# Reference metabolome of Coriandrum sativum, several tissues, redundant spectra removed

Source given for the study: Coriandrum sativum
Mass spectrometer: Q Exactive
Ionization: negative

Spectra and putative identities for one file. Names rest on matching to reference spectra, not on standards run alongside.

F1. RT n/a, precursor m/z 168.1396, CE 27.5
58.030;100[C2H4NO- loss of C8H14] 125.025;12 168.139;9[precursor] 122.894;2 59.033;2
132.868;1 97.030;1 69.035;1
Call: C10H18NO-; most likely C10H19NO as [M-H]-. No structure assigned.

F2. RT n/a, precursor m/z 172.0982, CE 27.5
130.088;100[C6H12NO2- loss of C2H2O] 93.035;24[C6H5O- loss of C2H9NO2] 172.098;16[precursor] 111.009;12 111.045;6[C6H7O2- loss of C2H7NO]
71.014;6[C3H3O2- loss of C5H11NO] 67.019;5[C4H3O- loss of C4H11NO2] 111.082;5[C7H11O- loss of CH3NO2] 131.091;5 73.030;5[C3H5O2- loss of C5H9NO]
85.030;3 99.009;3 128.080;3 99.926;3 137.025;3
72.993;3 83.050;2 128.108;2 144.046;2 59.014;2
154.999;2 142.999;2 58.030;2 99.045;1 69.035;1
129.019;1 57.035;1 83.014;1 155.035;1
Call: C8H14NO3-; most likely C8H15NO3 as [M-H]-. No structure assigned. Likely class: Carboxylic acids and derivatives.
Ranked candidates for C8H15NO3 [M-H]-: N-acetyl-l-leucine, CC(=O)NC(CC(C)C)C(=O)O (0.06); N-acetyl-d-norleucine, CCCCC(NC(C)=O)C(=O)O (0.06); N-Acetyl-allo-isoleucine, CCC(C)C(NC(C)=O)C(=O)O (0.05); something else (0.83)

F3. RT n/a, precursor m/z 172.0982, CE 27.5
130.088;100[C6H12NO2- loss of C2H2O] 93.035;27[C6H5O- loss of C2H9NO2] 172.098;22[precursor] 111.009;8 128.108;7[C7H14NO- loss of CO2]
71.014;7[C3H3O2- loss of C5H11NO] 131.091;6 111.045;6[C6H7O2- loss of C2H7NO] 67.019;5[C4H3O- loss of C4H11NO2] 73.029;4
99.009;4 85.030;3 111.082;3 144.045;3 58.030;2
83.050;2 99.926;2 137.025;2 59.014;2 72.993;2
142.999;2 83.014;2 154.999;2 69.035;1 57.035;1
155.035;1 60.993;1 99.046;1
Call: C8H14NO3-; most likely C8H15NO3 as [M-H]-. No structure assigned. Likely class: Carboxylic acids and derivatives.
Ranked candidates for C8H15NO3 [M-H]-: N-acetyl-l-leucine, CC(=O)NC(CC(C)C)C(=O)O (0.06); N-acetyl-d-norleucine, CCCCC(NC(C)=O)C(=O)O (0.06); N-Acetyl-allo-isoleucine, CCC(C)C(NC(C)=O)C(=O)O (0.05); something else (0.83)

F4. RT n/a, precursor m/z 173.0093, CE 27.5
71.014;100[C3H3O2- loss of C3H2O4] 142.999;57[C5H3O5- loss of CH2O] 99.009;35[C4H3O3- loss of C2H2O3] 112.988;26[C4HO4- (*C1OC(=O)C(=O)C1=O)] 124.988;26
173.009;16[precursor] 55.019;8[C3H3O- loss of C3H2O5] 83.014;7[C4H3O2- loss of C2H2O4] 111.009;7[C5H3O3- loss of CH2O3] 73.030;6[C3H5O2- loss of C3O4]
85.030;5[C4H5O2- loss of C2O4] 59.014;5[C2H3O2- acetate or sugar cross-ring ion] 96.993;5[C4HO3- loss of C2H4O3] 93.035;4 115.004;4[C4H3O4- loss of C2H2O2]
72.017;3 53.003;3[C3HO- loss of C3H4O5] 68.998;3[C3HO2- loss of C3H4O4] 57.034;2[C3H5O- loss of C3O5] 72.993;2[C2HO3- loss of C4H4O3]
129.020;2[C5H5O4- loss of CO2] 144.003;2 87.009;2[C3H3O3- loss of C3H2O3] 67.019;2[C4H3O- loss of C2H2O5] 111.046;1
80.998;1[C4HO2- loss of C2H4O4] 154.998;1
Call: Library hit: Dehydroascorbic acid; C6H6O6; [M-H]-; O=C1OC(C(O)CO)C(=O)C1=O. Compound class: Organoheterocyclic compounds / Lactones.

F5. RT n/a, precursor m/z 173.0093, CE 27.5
71.014;100[C3H3O2- loss of C3H2O4] 142.999;58[C5H3O5- loss of CH2O] 99.009;33[C4H3O3- loss of C2H2O3] 112.988;32[C4HO4- (*C1OC(=O)C(=O)C1=O)] 124.988;25
173.009;15[precursor] 85.029;10[C4H5O2- loss of C2O4] 83.014;8[C4H3O2- loss of C2H2O4] 111.009;7[C5H3O3- loss of CH2O3] 59.014;7[C2H3O2- acetate or sugar cross-ring ion]
55.019;6[C3H3O- loss of C3H2O5] 73.029;6[C3H5O2- loss of C3O4] 96.993;4[C4HO3- loss of C2H4O3] 57.034;4[C3H5O- loss of C3O5] 72.993;4[C2HO3- loss of C4H4O3]
87.009;4[C3H3O3- loss of C3H2O3] 115.004;4[C4H3O4- loss of C2H2O2] 144.002;3 68.998;3[C3HO2- loss of C3H4O4] 72.017;2
129.020;2[C5H5O4- loss of CO2] 53.003;2[C3HO- loss of C3H4O5] 93.035;2 128.072;2 145.014;1
80.998;1[C4HO2- loss of C2H4O4] 100.012;1 67.019;1[C4H3O- loss of C2H2O5] 101.024;1 154.997;1
Call: Dehydroascorbic acid, C6H6O6, [M-H]-, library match (level 2). SMILES O=C1OC(C(O)CO)C(=O)C1=O. Class: Organoheterocyclic compounds / Lactones.

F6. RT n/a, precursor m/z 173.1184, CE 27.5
173.118;100[precursor] 93.035;38[C6H5O- loss of C3H12O2] 127.113;10[C8H15O- loss of CH2O2] 111.045;8[C6H7O2- loss of C3H10O] 71.014;8[C3H3O2- loss of C6H14O]
67.019;8[C4H3O- loss of C5H14O2] 73.029;7[C3H5O2- loss of C6H12O] 111.082;5[C7H11O- loss of C2H6O2] 99.009;5 83.050;3[C5H7O- loss of C4H10O2]
85.030;3[C4H5O2- loss of C5H12O] 59.014;3[C2H3O2- loss of C7H14O] 137.024;3 155.108;2[C9H15O2- loss of H2O] 94.038;2
142.999;2 69.035;2[C4H5O- loss of C5H12O2] 111.009;2 99.045;2[C5H7O2- loss of C4H10O] 61.988;2
72.993;2[C2HO3- loss of C7H16] 155.035;2 57.034;1 60.993;1 81.035;1
129.020;1 171.103;1 75.009;1 114.020;1 129.092;1
131.072;1 145.030;1 124.988;1 83.014;1 100.926;1
112.988;1
Call: The ion is C9H17O3-.

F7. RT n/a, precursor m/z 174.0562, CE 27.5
174.056;100[precursor] 142.030;16 159.033;12[C9H5NO2-•] 61.988;5 144.046;4[C9H6NO- loss of CH2O]
59.014;4[C2H3O2- loss of C8H5N] 71.014;2[C3H3O2- loss of C7H5N] 65.998;2[C3NO- loss of C7H8O] 131.037;2[C8H5NO-•] 85.030;2[C4H5O2- loss of C6H3N]
94.038;2 88.988;1 87.009;1 115.004;1 115.040;1
143.034;1 101.981;1 114.020;1 118.030;1[C7H4NO- loss of C3H4O] 124.988;1
68.998;1[C3HO2- loss of C7H7N] 99.926;1 146.025;1 160.036;1 73.030;1
75.009;1 116.929;1 130.066;1 71.054;1 85.066;1
93.035;1 113.061;1 129.021;1
Call: The ion is C10H8NO2-.

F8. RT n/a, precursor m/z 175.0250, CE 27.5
100.988;100[C3HO4- loss of C3H6O2] 86.001;100 59.014;76[C2H3O2- loss of C4H4O4] 71.014;71[C3H3O2- loss of C3H4O4] 127.975;71[C4O5-•]
101.024;60[C4H5O3- loss of C2H2O3] 142.999;53[C5H3O5- loss of CH4O] 148.986;50 115.004;36[C4H3O4- loss of C2H4O2] 175.025;29[precursor]
87.009;22[C3H3O3- loss of C3H4O3] 117.019;20[C4H5O4- loss of C2H2O2] 73.030;18[C3H5O2- loss of C3H2O4] 75.009;17[C2H3O3- loss of C4H4O3] 124.988;15
70.911;13 99.009;13[C4H3O3- loss of C2H4O3] 72.993;11[C2HO3- loss of C4H6O3] 96.993;11[C4HO3- loss of C2H6O3] 68.998;9[C3HO2- loss of C3H6O4]
149.987;8 115.040;8 113.061;7 58.006;7 119.849;6
146.971;5 70.908;5 61.988;5 85.066;5 82.905;4
Call: The ion is C6H7O6-.

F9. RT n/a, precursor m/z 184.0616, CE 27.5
112.041;100[C5H6NO2- loss of C3H4O2] 184.062;89[precursor] 124.041;71[C6H6NO2- loss of C2H4O2] 59.014;60[C2H3O2- loss of C6H7NO2] 140.072;37[C7H10NO2- loss of CO2]
71.014;15[C3H3O2- loss of C5H7NO2] 122.062;9[C7H8NO- loss of CH2O3] 141.092;8 84.046;8[C4H6NO- loss of C4H4O3] 78.959;6
166.051;5[C8H8NO3- loss of H2O] 97.017;5 123.082;5 113.025;4[C5H5O3- loss of C3H5NO] 98.025;4[C4H4NO2- loss of C4H6O2]
94.030;4 112.077;4 96.970;4 97.066;4 110.025;3
113.044;3 113.061;3 95.050;3 125.044;3 125.025;3
110.985;3 68.998;3 69.034;2 70.030;2 85.030;2
141.076;2 61.988;2 123.046;2 96.009;2 140.897;2
141.103;2
Call: The ion is C8H10NO4-.

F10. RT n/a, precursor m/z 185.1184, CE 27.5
57.034;100[C3H5O- loss of C7H12O2] 185.118;96[precursor] 141.129;77[C9H17O- loss of CO2] 141.093;13[C8H13O2- loss of C2H4O] 112.988;8
69.034;8[C4H5O- loss of C6H12O2] 113.098;8[C7H13O- loss of C3H4O2] 142.132;7 139.113;7[C9H15O- loss of CH2O2] 97.030;6[C5H5O2- loss of C5H12O]
59.014;6[C2H3O2- loss of C8H14O] 123.082;6[C8H11O- loss of C2H6O2] 139.873;6 125.097;6[C8H13O- loss of C2H4O2] 127.113;5[C8H15O- loss of C2H2O2]
142.066;5 157.883;4 61.988;4 157.124;4 97.066;3
68.998;3 73.029;2 113.024;2 141.020;2 144.067;2
58.038;2 95.014;2 55.019;2 175.075;2 96.993;2
85.030;1 112.004;1
Call: The ion is C10H17O3-.

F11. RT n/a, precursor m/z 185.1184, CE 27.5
185.118;100[precursor] 155.108;31[C9H15O2- loss of CH2O] 167.108;26[C10H15O2- loss of H2O] 168.111;3 59.014;2[C2H3O2- loss of C8H14O]
156.111;2 149.098;2[C10H13O- loss of 2 H2O] 139.114;2[C9H15O- loss of CH2O2] 141.092;1 125.097;1
83.050;1
Call: The ion is C10H17O3-.

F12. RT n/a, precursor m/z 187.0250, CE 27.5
99.009;100[C4H3O3- loss of C3H4O3] 141.868;19 127.004;18[C5H3O4- loss of C2H4O2] 144.046;17 159.879;15
143.071;12 187.025;12[precursor] 71.014;11[C3H3O2- loss of C4H4O4] 83.014;10[C4H3O2- loss of C3H4O4] 125.097;10
59.014;9[C2H3O2- loss of C5H4O4] 125.061;9 136.988;8 61.988;8 97.066;7
169.014;7[C7H5O5- loss of H2O] 173.009;6[C6H5O6- loss of CH2] 55.019;5[C3H3O- loss of C4H4O5] 154.999;4 80.998;4
65.003;3 100.012;3 111.009;3 53.003;2 100.988;2
115.040;2 141.020;2 169.051;2 87.925;2 96.993;2
122.895;2 125.996;2 129.019;2 124.988;2 78.959;2
71.050;1
Call: The ion is C7H7O6-.

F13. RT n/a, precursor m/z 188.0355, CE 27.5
144.046;100[C9H6NO- loss of CO2] 145.049;7 129.056;5 188.036;4[precursor] 127.077;4
59.014;1 127.004;1
Call: C10H6NO3-; most likely C10H7NO3 as [M-H]-. No structure assigned.
Ranked candidates for C10H7NO3 [M-H]-: Kynurenic acid, O=C(O)c1cc(=O)c2ccccc2[nH]1 (0.17); something else (0.83)

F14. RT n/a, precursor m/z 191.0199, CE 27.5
111.009;100[C5H3O3- loss of CH4O4] 87.009;49[C3H3O3- loss of C3H4O4] 85.030;28[C4H5O2- loss of C2H2O5] 191.020;14[precursor] 57.035;7[C3H5O- loss of C3H2O6]
129.019;7[C5H5O4- loss of CH2O3] 112.012;4 67.019;3 173.009;2[C6H5O6- loss of H2O] 59.014;2
71.014;1 88.012;1 130.999;1[C4H3O5- (*C(O)(CC(=O)O)C(=O)O)]
Call: Putatively Citric acid (C6H8O7, [M-H]-): O=C(O)CC(O)(CC(=O)O)C(=O)O. Compound class: Organic acids and derivatives / Carboxylic acids and derivatives.

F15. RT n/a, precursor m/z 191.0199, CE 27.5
111.009;100[C5H3O3- loss of CH4O4] 87.009;46[C3H3O3- loss of C3H4O4] 85.030;30[C4H5O2- loss of C2H2O5] 191.020;15[precursor] 59.014;7
57.034;5[C3H5O- loss of C3H2O6] 129.020;5[C5H5O4- loss of CH2O3] 112.012;4 67.019;2 173.010;2[C6H5O6- loss of H2O]
176.012;2 70.988;1 71.014;1 88.012;1 93.035;1
Call: C6H8O7, seen as [M-H]-. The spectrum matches Citric acid, O=C(O)CC(O)(CC(=O)O)C(=O)O (MSI level 2). Class: Organic acids and derivatives > Carboxylic acids and derivatives.

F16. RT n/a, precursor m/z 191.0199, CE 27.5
111.009;100[C5H3O3- loss of CH4O4] 87.009;63[C3H3O3- loss of C3H4O4] 85.030;60[C4H5O2- loss of C2H2O5] 191.020;15[precursor] 71.014;12[C3H3O2- loss of C3H4O5]
93.035;11 117.020;10[C4H5O4- loss of C2H2O3] 57.034;9[C3H5O- loss of C3H2O6] 115.004;9[C4H3O4- loss of C2H4O3] 129.020;8[C5H5O4- loss of CH2O3]
59.014;8[C2H3O2- loss of C4H4O5] 127.040;7 133.015;6[C4H5O5- loss of C2H2O2] 73.030;6[C3H5O2- loss of C3H2O5] 67.019;5[C4H3O- loss of C2H4O6]
112.988;5[C4HO4- loss of C2H6O3] 112.012;4 111.045;3 173.045;3 109.030;3
99.009;3 173.009;3 101.025;2 88.012;2 83.014;2
72.993;2 171.031;2 83.050;1 86.033;1 69.035;1
81.035;1 99.045;1
Call: C6H7O7-; most likely C6H8O7 as [M-H]-. No structure assigned.
Ranked candidates for C6H8O7 [M-H]-: Citric acid, O=C(O)CC(O)(CC(=O)O)C(=O)O (0.21); galactaro-1,5-lactone, O=C1OC(C(=O)O)C(O)C(O)C1O (0.21); Glucaro-1,4-lactone, O=C1OC(C(O)C(=O)O)C(O)C1O (0.18); 2,3,4,5-tetrahydroxy-6-oxohex-2-enoic acid, O=CC(O)C(O)C(O)=C(O)C(=O)O (0.07); something else (0.33)

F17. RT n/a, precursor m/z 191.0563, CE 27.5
191.056;100[precursor] 85.030;28[C4H5O2- loss of C3H6O4] 111.009;25 87.009;17[C3H3O3- loss of C4H8O3] 93.035;6[C6H5O- loss of CH6O5]
115.004;5 127.040;5[C6H7O3- loss of CH2O2 + H2O] 71.014;4[C3H3O2- loss of C4H8O4] 59.014;3[C2H3O2- loss of C5H8O4] 133.014;2
57.034;2[C3H5O- loss of C4H6O5] 173.046;2[C7H9O5- loss of H2O] 111.046;2[C6H7O2- loss of CH4O4] 129.019;2 109.030;2[C6H5O2- loss of CH6O4]
67.019;2[C4H3O- loss of C3H8O5] 112.012;1 81.035;1[C5H5O- loss of C2H6O5] 148.950;1 171.030;1
73.030;1[C3H5O2- loss of C4H6O4] 69.035;1[C4H5O- loss of C3H6O5] 86.033;1 99.046;1[C5H7O2- loss of C2H4O4] 130.134;1
144.862;1 182.231;1
Call: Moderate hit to Quinic acid, O=C(O)C1(O)CC(O)C(O)C(O)C1; C7H12O6 as [M-H]-. The formula is firmer than the structure. Belongs to Organooxygen compounds.

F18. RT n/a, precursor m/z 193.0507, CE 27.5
193.051;100[precursor] 149.061;17[C9H9O2- loss of CO2] 105.071;6[C8H9- loss of C2O4] 107.050;6[C7H7O- loss of C3H2O3] 131.051;4[C9H7O- loss of CH2O3]
175.040;4[C10H7O3- loss of H2O] 149.025;2[C8H5O3- loss of C2H4O] 150.064;2 107.014;1 147.045;1[C9H7O2- loss of CH2O2]
160.017;1 65.040;1 79.055;1 130.042;1 176.043;1
Call: The ion is C10H9O4-. Likely class: Benzene and substituted derivatives.
